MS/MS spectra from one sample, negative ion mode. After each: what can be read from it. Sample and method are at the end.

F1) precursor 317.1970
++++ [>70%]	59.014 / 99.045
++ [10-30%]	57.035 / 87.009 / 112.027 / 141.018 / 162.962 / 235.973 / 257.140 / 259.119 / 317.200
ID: Composition C16H29O6-; not identified further. Confidence 0.98. It comes off at 9.1 min. Energy setting: 30.
Peak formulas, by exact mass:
- 57.035 C3H5O-
- 59.014 C2H3O2-
- 87.009 C3H3O3-
- 99.045 C5H7O2-
- 257.140 C13H21O5- (loss of C3H8O)
- 259.119 C12H19O6- (loss of C4H10)
- 317.200 C16H29O6- (precursor)

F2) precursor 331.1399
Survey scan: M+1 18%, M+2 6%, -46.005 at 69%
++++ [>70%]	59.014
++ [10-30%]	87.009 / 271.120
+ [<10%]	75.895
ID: Composition C15H23O8-; not identified further. Confidence 0.99. It comes off at 9.2 min. Energy setting: 30.
Peak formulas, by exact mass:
- 59.014 C2H3O2-
- 87.009 C3H3O3-

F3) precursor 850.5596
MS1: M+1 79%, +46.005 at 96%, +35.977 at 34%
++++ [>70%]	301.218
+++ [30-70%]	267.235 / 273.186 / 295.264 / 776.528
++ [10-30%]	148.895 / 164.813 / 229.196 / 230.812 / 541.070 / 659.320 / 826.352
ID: PC 18:5_19:1, C45H78NO8P, [M+CH3COO]-; phosphatidylcholine by its class-specific fragments. It comes off at 9.2 min. Energy setting: 30.
Peak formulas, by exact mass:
- 229.196 C17H25-
- 273.186 C18H25O2-
- 295.264 C19H35O2-
- 301.218 C20H29O2-

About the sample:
Source: Caenorhabditis elegans
Acquired on: Thermo Orbitrap ID-X Tribrid
Sample: method: negative mode lipidomics, C18; material: whole worms (day 1 adults); genotype: osm-8(dr170) mutant; time: day 1 adult; medium: NGM plates with OP50, 51 mM NaCl; sample source: C.Elegans tissue
Project: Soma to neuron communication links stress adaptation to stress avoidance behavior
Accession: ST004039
